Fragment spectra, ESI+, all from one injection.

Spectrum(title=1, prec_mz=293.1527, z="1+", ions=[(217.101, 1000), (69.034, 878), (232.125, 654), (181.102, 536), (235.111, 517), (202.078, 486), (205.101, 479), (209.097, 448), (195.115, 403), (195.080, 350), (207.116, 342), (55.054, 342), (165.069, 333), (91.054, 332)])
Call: Best ion formula, uncertain: C20H21O2+. Confidence 0.67. Observed at 15.5 min.
Peak formulas, by exact mass: 55.054 C4H7+; 69.034 C4H5O+; 91.054 C7H7+; 181.102 C14H13+; 195.080 C14H11O+ loss of C6H10O; 202.078 C16H10+•; 205.101 C16H13+ loss of C4H8O2; 209.097 C15H13O+ loss of C5H8O; 217.101 C17H13+ loss of C3H8O2; 232.125 C18H16+•; 235.111 C17H15O+ loss of C3H6O

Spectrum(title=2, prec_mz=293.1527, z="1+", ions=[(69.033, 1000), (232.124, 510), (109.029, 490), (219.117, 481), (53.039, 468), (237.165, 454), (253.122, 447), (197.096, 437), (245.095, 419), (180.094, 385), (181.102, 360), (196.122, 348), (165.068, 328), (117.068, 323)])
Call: Best ion formula, uncertain: C20H21O2+. Confidence 0.59. Observed at 15.5 min.
Peak formulas, by exact mass: 53.039 C4H5+; 69.033 C4H5O+; 109.029 C6H5O2+; 180.094 C14H12+•; 181.102 C14H13+; 197.096 C14H13O+ loss of C6H8O; 219.117 C17H15+ loss of C3H6O2; 232.124 C18H16+•; 245.095 C18H13O+ loss of C2H8O; 253.122 C17H17O2+ loss of C3H4

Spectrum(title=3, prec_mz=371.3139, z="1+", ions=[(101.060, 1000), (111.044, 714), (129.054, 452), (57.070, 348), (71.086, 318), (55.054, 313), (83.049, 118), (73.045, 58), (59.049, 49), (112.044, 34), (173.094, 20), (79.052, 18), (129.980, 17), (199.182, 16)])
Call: Likely formula C22H42O4 ([M+H]+, ion C22H43O4+). Likely class: Fatty Acyls. Confidence 0.97. Observed at 15.6 min.
Peak formulas, by exact mass: 55.054 C4H7+; 57.070 C4H9+; 59.049 C3H7O+; 71.086 C5H11+; 83.049 C5H7O+; 101.060 C5H9O2+; 111.044 C6H7O2+; 129.054 C6H9O3+
Chance of each structure for C22H42O4 [M+H]+: Di(2-ethylhexyl) adipate, CCCCC(CC)COC(=O)CCCCC(=O)OCC(CC)CCCC: 30%; Dioctyl adipate, CCCCCCCCOC(=O)CCCCC(=O)OCCCCCCCC: 30%; bis(6-methylheptyl) hexanedioate, CC(C)CCCCCOC(=O)CCCCC(=O)OCCCCCC(C)C: 3%; not listed: 37%

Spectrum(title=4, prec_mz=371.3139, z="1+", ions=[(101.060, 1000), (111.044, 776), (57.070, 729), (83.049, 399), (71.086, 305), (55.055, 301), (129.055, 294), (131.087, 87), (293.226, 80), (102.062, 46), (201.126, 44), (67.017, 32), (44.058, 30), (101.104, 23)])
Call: Likely formula C22H42O4 ([M+H]+, ion C22H43O4+). Likely class: Fatty Acyls. Confidence 0.95. Observed at 15.6 min.
Peak formulas, by exact mass: 55.055 C4H7+; 57.070 C4H9+; 71.086 C5H11+; 83.049 C5H7O+; 101.060 C5H9O2+; 111.044 C6H7O2+; 129.055 C6H9O3+
Chance of each structure for C22H42O4 [M+H]+: Di(2-ethylhexyl) adipate, CCCCC(CC)COC(=O)CCCCC(=O)OCC(CC)CCCC: 30%; Dioctyl adipate, CCCCCCCCOC(=O)CCCCC(=O)OCCCCCCCC: 30%; bis(6-methylheptyl) hexanedioate, CC(C)CCCCCOC(=O)CCCCC(=O)OCCCCCC(C)C: 3%; not listed: 37%

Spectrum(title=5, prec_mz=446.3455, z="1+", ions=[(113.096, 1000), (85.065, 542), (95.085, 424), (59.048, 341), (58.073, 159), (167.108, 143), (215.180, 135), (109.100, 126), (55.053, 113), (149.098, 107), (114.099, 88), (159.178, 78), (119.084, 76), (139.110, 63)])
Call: Composition C24H48NO6+; not identified further. Confidence 0.90. Observed at 15.7 min.
Peak formulas, by exact mass: 55.053 C4H7+; 59.048 C3H7O+; 85.065 C5H9O+; 95.085 C7H11+; 113.096 C7H13O+; 215.180 C16H23+

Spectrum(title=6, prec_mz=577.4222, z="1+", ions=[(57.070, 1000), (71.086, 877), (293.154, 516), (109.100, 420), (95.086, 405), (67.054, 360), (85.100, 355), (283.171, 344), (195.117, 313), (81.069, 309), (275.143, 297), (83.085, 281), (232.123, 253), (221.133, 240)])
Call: Composition C38H57O4+; not identified further. Confidence 0.91. Observed at 15.8 min.
Peak formulas, by exact mass: 57.070 C4H9+; 67.054 C5H7+; 71.086 C5H11+; 81.069 C6H9+; 83.085 C6H11+; 85.100 C6H13+; 95.086 C7H11+; 195.117 C15H15+; 221.133 C17H17+; 275.143 C20H19O+; 283.171 C19H23O2+; 293.154 C20H21O2+

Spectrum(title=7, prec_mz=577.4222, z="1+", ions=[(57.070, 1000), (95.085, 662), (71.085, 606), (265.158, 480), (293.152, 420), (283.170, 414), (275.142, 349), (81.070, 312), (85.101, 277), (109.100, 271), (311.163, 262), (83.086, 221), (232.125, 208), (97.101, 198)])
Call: Composition C38H57O4+; not identified further. Confidence 0.91. Observed at 15.8 min.
Peak formulas, by exact mass: 57.070 C4H9+; 71.085 C5H11+; 81.070 C6H9+; 83.086 C6H11+; 85.101 C6H13+; 95.085 C7H11+; 97.101 C7H13+; 232.125 C18H16+•; 265.158 C19H21O+; 283.170 C19H23O2+; 293.152 C20H21O2+; 311.163 C20H23O3+

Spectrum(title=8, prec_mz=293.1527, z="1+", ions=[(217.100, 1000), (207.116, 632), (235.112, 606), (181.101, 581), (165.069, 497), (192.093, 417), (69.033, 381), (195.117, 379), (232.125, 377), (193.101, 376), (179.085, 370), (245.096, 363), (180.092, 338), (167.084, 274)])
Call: Best ion formula, uncertain: C20H21O2+. Confidence 0.67. Observed at 15.9 min.
Peak formulas, by exact mass: 69.033 C4H5O+; 179.085 C14H11+; 181.101 C14H13+; 192.093 C15H12+•; 193.101 C15H13+; 195.117 C15H15+ loss of C5H6O2; 207.116 C16H15+ loss of C4H6O2; 217.100 C17H13+ loss of C3H8O2; 232.125 C18H16+•; 235.112 C17H15O+ loss of C3H6O; 245.096 C18H13O+ loss of C2H8O

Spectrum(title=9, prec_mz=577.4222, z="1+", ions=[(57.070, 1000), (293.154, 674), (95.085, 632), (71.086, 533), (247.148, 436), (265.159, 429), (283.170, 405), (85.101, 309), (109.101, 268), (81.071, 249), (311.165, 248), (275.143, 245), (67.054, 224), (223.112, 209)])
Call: Composition C38H57O4+; not identified further. Confidence 0.91. Observed at 15.9 min.
Peak formulas, by exact mass: 57.070 C4H9+; 67.054 C5H7+; 71.086 C5H11+; 81.071 C6H9+; 85.101 C6H13+; 95.085 C7H11+; 109.101 C8H13+; 223.112 C16H15O+; 247.148 C19H19+; 265.159 C19H21O+; 275.143 C20H19O+; 283.170 C19H23O2+; 293.154 C20H21O2+; 311.165 C20H23O3+

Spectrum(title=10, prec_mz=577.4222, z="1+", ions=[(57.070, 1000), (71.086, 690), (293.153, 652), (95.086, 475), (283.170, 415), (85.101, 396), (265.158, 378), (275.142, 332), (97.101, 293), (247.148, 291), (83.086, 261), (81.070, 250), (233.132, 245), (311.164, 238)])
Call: Composition C38H57O4+; not identified further. Confidence 0.91. Observed at 15.9 min.
Peak formulas, by exact mass: 57.070 C4H9+; 71.086 C5H11+; 81.070 C6H9+; 83.086 C6H11+; 85.101 C6H13+; 95.086 C7H11+; 97.101 C7H13+; 233.132 C18H17+; 247.148 C19H19+; 265.158 C19H21O+; 275.142 C20H19O+; 283.170 C19H23O2+; 293.153 C20H21O2+; 311.164 C20H23O3+

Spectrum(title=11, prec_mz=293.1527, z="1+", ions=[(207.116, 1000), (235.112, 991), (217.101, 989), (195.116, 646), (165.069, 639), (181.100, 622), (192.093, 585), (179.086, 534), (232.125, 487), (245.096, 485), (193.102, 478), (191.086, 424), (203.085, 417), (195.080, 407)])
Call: Best ion formula, uncertain: C20H21O2+. Confidence 0.67. Observed at 15.9 min.
Peak formulas, by exact mass: 165.069 C13H9+; 179.086 C14H11+; 181.100 C14H13+; 191.086 C15H11+; 192.093 C15H12+•; 193.102 C15H13+; 195.080 C14H11O+ loss of C6H10O; 203.085 C16H11+ loss of C4H10O2; 207.116 C16H15+ loss of C4H6O2; 217.101 C17H13+ loss of C3H8O2; 232.125 C18H16+•; 235.112 C17H15O+ loss of C3H6O; 245.096 C18H13O+ loss of C2H8O

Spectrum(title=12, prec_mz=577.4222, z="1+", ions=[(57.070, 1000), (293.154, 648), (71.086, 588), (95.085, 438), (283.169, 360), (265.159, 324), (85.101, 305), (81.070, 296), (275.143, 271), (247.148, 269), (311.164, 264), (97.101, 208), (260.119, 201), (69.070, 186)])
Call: Composition C38H57O4+; not identified further. Confidence 0.91. Observed at 15.9 min.
Peak formulas, by exact mass: 57.070 C4H9+; 69.070 C5H9+; 71.086 C5H11+; 81.070 C6H9+; 85.101 C6H13+; 95.085 C7H11+; 97.101 C7H13+; 247.148 C19H19+; 260.119 C19H16O+•; 265.159 C19H21O+; 275.143 C20H19O+; 283.169 C19H23O2+; 293.154 C20H21O2+; 311.164 C20H23O3+

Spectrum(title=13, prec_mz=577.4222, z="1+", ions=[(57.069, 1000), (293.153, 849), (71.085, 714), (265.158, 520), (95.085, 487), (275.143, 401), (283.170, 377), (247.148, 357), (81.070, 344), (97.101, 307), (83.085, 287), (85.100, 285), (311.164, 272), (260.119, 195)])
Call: Composition C38H57O4+; not identified further. Confidence 0.91. Observed at 15.9 min.
Peak formulas, by exact mass: 57.069 C4H9+; 71.085 C5H11+; 81.070 C6H9+; 83.085 C6H11+; 85.100 C6H13+; 95.085 C7H11+; 97.101 C7H13+; 247.148 C19H19+; 260.119 C19H16O+•; 265.158 C19H21O+; 275.143 C20H19O+; 283.170 C19H23O2+; 293.153 C20H21O2+; 311.164 C20H23O3+

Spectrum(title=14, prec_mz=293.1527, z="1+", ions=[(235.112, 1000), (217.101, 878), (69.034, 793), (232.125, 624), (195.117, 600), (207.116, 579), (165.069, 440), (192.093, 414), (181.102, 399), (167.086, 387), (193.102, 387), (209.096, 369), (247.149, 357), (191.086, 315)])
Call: Best ion formula, uncertain: C20H21O2+. Possibly formed in the source. Confidence 0.67. Observed at 15.9 min.
Peak formulas, by exact mass: 69.034 C4H5O+; 165.069 C13H9+; 167.086 C13H11+; 181.102 C14H13+; 191.086 C15H11+; 192.093 C15H12+•; 193.102 C15H13+; 195.117 C15H15+ loss of C5H6O2; 207.116 C16H15+ loss of C4H6O2; 209.096 C15H13O+ loss of C5H8O; 217.101 C17H13+ loss of C3H8O2; 232.125 C18H16+•; 235.112 C17H15O+ loss of C3H6O; 247.149 C19H19+ loss of CH2O2

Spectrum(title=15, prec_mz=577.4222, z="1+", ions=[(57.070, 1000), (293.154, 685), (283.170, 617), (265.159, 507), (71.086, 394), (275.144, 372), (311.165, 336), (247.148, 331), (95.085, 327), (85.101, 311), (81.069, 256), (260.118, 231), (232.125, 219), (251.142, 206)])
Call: Composition C38H57O4+; not identified further. Confidence 0.91. Observed at 15.9 min.
Peak formulas, by exact mass: 57.070 C4H9+; 71.086 C5H11+; 81.069 C6H9+; 85.101 C6H13+; 95.085 C7H11+; 232.125 C18H16+•; 247.148 C19H19+; 251.142 C18H19O+; 265.159 C19H21O+; 275.144 C20H19O+; 283.170 C19H23O2+; 293.154 C20H21O2+; 311.165 C20H23O3+

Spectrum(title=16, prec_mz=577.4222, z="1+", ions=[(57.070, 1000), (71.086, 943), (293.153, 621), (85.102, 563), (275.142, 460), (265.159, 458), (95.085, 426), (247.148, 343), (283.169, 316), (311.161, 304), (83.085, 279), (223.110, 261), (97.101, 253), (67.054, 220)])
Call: Composition C38H57O4+; not identified further. Confidence 0.91. Observed at 15.9 min.
Peak formulas, by exact mass: 57.070 C4H9+; 67.054 C5H7+; 71.086 C5H11+; 83.085 C6H11+; 85.102 C6H13+; 95.085 C7H11+; 97.101 C7H13+; 247.148 C19H19+; 265.159 C19H21O+; 275.142 C20H19O+; 283.169 C19H23O2+; 293.153 C20H21O2+

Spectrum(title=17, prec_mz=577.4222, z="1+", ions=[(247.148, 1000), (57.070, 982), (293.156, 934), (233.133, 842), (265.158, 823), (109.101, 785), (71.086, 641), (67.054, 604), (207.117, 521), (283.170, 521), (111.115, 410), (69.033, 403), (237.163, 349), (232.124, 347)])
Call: Composition C38H57O4+; not identified further. Confidence 0.91. Observed at 16.0 min.
Peak formulas, by exact mass: 57.070 C4H9+; 67.054 C5H7+; 69.033 C4H5O+; 71.086 C5H11+; 109.101 C8H13+; 207.117 C16H15+; 232.124 C18H16+•; 233.133 C18H17+; 237.163 C18H21+; 247.148 C19H19+; 265.158 C19H21O+; 283.170 C19H23O2+

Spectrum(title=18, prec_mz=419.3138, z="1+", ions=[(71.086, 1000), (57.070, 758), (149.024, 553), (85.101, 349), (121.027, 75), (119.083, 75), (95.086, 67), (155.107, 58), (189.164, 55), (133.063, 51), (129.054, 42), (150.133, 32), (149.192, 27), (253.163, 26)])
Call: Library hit: Diisononyl phthalate; C26H42O4; [M+H]+; CC(C)CCCCCCOC(=O)c1ccccc1C(=O)OCCCCCCC(C)C. Alternative with the same formula: Maxacalcitol (C=C1C(=CC=C2CCCC3(C)C2CCC3C(C)OCCC(C)(C)O)CC(O)CC1O). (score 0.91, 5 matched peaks). Observed at 16.0 min.
Peak formulas, by exact mass: 57.070 C4H9+; 71.086 C5H11+; 85.101 C6H13+; 149.024 C8H5O3+

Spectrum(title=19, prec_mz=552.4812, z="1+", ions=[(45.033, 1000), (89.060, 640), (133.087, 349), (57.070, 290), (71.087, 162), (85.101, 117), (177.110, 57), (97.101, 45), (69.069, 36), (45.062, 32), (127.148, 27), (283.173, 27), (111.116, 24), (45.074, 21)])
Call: Likely formula C30H62O7 ([M+NH4]+, ion C30H66NO7+). Likely class: Organooxygen compounds. Confidence 0.92. Observed at 16.0 min.
Peak formulas, by exact mass: 45.033 C2H5O+; 57.070 C4H9+; 85.101 C6H13+; 97.101 C7H13+
Chance of each structure for C30H62O7 [M+NH4]+: CCCCCCCCCCCCCCCCCCOCCOCCOCCOCCOCCOCCO: 47%; not listed: 53%

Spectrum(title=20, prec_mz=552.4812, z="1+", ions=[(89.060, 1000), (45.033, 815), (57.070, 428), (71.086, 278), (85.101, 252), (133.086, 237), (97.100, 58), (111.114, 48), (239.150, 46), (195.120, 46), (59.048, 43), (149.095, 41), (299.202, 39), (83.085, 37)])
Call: Likely formula C30H62O7 ([M+NH4]+, ion C30H66NO7+). Likely class: Organooxygen compounds. Confidence 0.92. Observed at 16.0 min.
Peak formulas, by exact mass: 45.033 C2H5O+; 57.070 C4H9+; 59.048 C3H7O+; 71.086 C5H11+; 85.101 C6H13+; 97.100 C7H13+; 239.150 C10H23O6+
Chance of each structure for C30H62O7 [M+NH4]+: CCCCCCCCCCCCCCCCCCOCCOCCOCCOCCOCCOCCO: 47%; not listed: 53%

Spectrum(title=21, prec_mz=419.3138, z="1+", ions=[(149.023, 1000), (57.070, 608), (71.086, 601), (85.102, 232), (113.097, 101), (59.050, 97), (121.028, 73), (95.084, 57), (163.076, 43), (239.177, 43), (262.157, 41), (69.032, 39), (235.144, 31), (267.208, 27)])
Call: Level 2: Diisononyl phthalate | C26H42O4 | [M+H]+ | CC(C)CCCCCCOC(=O)c1ccccc1C(=O)OCCCCCCC(C)C No standard was run, so an isomer is possible. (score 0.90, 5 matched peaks). Observed at 16.1 min.
Peak formulas, by exact mass: 57.070 C4H9+; 71.086 C5H11+; 85.102 C6H13+; 121.028 C7H5O2+; 149.023 C8H5O3+

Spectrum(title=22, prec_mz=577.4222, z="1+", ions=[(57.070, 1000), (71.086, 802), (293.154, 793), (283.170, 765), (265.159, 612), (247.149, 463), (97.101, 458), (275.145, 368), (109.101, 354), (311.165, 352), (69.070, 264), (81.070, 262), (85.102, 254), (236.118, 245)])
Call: Composition C38H57O4+; not identified further. Confidence 0.91. Observed at 16.1 min.
Peak formulas, by exact mass: 57.070 C4H9+; 69.070 C5H9+; 71.086 C5H11+; 81.070 C6H9+; 85.102 C6H13+; 97.101 C7H13+; 109.101 C8H13+; 247.149 C19H19+; 265.159 C19H21O+; 283.170 C19H23O2+; 293.154 C20H21O2+; 311.165 C20H23O3+

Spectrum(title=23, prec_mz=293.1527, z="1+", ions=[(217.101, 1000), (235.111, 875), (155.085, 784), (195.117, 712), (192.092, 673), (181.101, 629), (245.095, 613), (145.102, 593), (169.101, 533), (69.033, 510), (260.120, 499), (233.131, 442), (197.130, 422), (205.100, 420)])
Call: Best ion formula, uncertain: C20H21O2+. Confidence 0.67. Observed at 16.1 min.
Peak formulas, by exact mass: 69.033 C4H5O+; 145.102 C11H13+; 155.085 C12H11+; 169.101 C13H13+; 181.101 C14H13+; 195.117 C15H15+ loss of C5H6O2; 217.101 C17H13+ loss of C3H8O2; 235.111 C17H15O+ loss of C3H6O; 260.120 C19H16O+•

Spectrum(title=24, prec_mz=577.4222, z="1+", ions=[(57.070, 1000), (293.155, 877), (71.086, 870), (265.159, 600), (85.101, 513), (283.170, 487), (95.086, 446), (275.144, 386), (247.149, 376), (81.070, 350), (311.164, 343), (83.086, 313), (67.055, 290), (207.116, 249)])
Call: Composition C38H57O4+; not identified further. Confidence 0.91. Observed at 16.1 min.
Peak formulas, by exact mass: 57.070 C4H9+; 67.055 C5H7+; 71.086 C5H11+; 81.070 C6H9+; 83.086 C6H11+; 85.101 C6H13+; 95.086 C7H11+; 207.116 C16H15+; 247.149 C19H19+; 265.159 C19H21O+; 275.144 C20H19O+; 283.170 C19H23O2+; 293.155 C20H21O2+; 311.164 C20H23O3+

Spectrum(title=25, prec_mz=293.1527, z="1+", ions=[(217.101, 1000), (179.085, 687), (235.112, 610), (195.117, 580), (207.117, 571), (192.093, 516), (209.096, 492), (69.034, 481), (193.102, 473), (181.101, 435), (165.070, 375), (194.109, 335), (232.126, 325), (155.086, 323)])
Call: Best ion formula, uncertain: C20H21O2+. Confidence 0.67. Observed at 16.1 min.
Peak formulas, by exact mass: 69.034 C4H5O+; 155.086 C12H11+; 165.070 C13H9+; 179.085 C14H11+; 181.101 C14H13+; 192.093 C15H12+•; 194.109 C15H14+•; 195.117 C15H15+ loss of C5H6O2; 207.117 C16H15+ loss of C4H6O2; 209.096 C15H13O+ loss of C5H8O; 217.101 C17H13+ loss of C3H8O2; 232.126 C18H16+•; 235.112 C17H15O+ loss of C3H6O

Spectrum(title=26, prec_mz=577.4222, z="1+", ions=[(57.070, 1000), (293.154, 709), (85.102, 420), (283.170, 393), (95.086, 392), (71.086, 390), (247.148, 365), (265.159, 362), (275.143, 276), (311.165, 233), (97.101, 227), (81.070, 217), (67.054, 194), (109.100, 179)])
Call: Composition C38H57O4+; not identified further. Confidence 0.91. Observed at 16.1 min.
Peak formulas, by exact mass: 57.070 C4H9+; 67.054 C5H7+; 71.086 C5H11+; 81.070 C6H9+; 85.102 C6H13+; 95.086 C7H11+; 97.101 C7H13+; 109.100 C8H13+; 247.148 C19H19+; 265.159 C19H21O+; 275.143 C20H19O+; 283.170 C19H23O2+; 293.154 C20H21O2+; 311.165 C20H23O3+

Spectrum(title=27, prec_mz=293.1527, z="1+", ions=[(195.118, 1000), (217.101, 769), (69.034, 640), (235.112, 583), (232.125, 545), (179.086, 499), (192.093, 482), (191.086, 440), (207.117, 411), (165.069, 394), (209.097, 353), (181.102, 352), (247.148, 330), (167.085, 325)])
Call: Best ion formula, uncertain: C20H21O2+. Confidence 0.67. Observed at 16.1 min.
Peak formulas, by exact mass: 69.034 C4H5O+; 165.069 C13H9+; 167.085 C13H11+; 179.086 C14H11+; 181.102 C14H13+; 191.086 C15H11+; 192.093 C15H12+•; 195.118 C15H15+ loss of C5H6O2; 207.117 C16H15+ loss of C4H6O2; 209.097 C15H13O+ loss of C5H8O; 217.101 C17H13+ loss of C3H8O2; 232.125 C18H16+•; 235.112 C17H15O+ loss of C3H6O; 247.148 C19H19+ loss of CH2O2

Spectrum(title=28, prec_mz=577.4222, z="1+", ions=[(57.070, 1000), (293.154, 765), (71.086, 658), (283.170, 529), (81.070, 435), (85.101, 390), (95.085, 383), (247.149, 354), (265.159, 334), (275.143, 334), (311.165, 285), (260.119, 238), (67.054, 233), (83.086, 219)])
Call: Composition C38H57O4+; not identified further. Confidence 0.91. Observed at 16.1 min.
Peak formulas, by exact mass: 57.070 C4H9+; 67.054 C5H7+; 71.086 C5H11+; 81.070 C6H9+; 83.086 C6H11+; 85.101 C6H13+; 95.085 C7H11+; 247.149 C19H19+; 260.119 C19H16O+•; 265.159 C19H21O+; 275.143 C20H19O+; 283.170 C19H23O2+; 293.154 C20H21O2+; 311.165 C20H23O3+

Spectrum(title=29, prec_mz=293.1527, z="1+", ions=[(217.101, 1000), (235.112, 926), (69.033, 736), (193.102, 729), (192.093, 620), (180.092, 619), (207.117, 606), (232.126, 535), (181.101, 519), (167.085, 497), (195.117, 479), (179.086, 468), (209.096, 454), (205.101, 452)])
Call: Best ion formula, uncertain: C20H21O2+. Confidence 0.67. Observed at 16.2 min.
Peak formulas, by exact mass: 69.033 C4H5O+; 167.085 C13H11+; 179.086 C14H11+; 181.101 C14H13+; 192.093 C15H12+•; 193.102 C15H13+; 195.117 C15H15+ loss of C5H6O2; 205.101 C16H13+ loss of C4H8O2; 207.117 C16H15+ loss of C4H6O2; 209.096 C15H13O+ loss of C5H8O; 217.101 C17H13+ loss of C3H8O2; 235.112 C17H15O+ loss of C3H6O

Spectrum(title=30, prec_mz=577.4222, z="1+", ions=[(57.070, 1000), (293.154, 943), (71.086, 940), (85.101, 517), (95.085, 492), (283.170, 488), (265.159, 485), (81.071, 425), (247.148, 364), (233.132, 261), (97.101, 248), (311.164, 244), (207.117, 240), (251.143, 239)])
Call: Composition C38H57O4+; not identified further. Confidence 0.91. Observed at 16.2 min.
Peak formulas, by exact mass: 57.070 C4H9+; 71.086 C5H11+; 81.071 C6H9+; 85.101 C6H13+; 95.085 C7H11+; 97.101 C7H13+; 207.117 C16H15+; 233.132 C18H17+; 247.148 C19H19+; 251.143 C18H19O+; 265.159 C19H21O+; 283.170 C19H23O2+; 293.154 C20H21O2+; 311.164 C20H23O3+

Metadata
Organism: Sandwithia guyanensis
Acquired on: 6520 Quadrupole Time-of-Flight LC/MS
Preparation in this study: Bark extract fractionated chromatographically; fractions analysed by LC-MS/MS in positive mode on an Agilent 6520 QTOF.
Fraction: F14
Material: bark
Study: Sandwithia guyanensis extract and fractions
Tags: Sandwithia, Euphorbiaceae
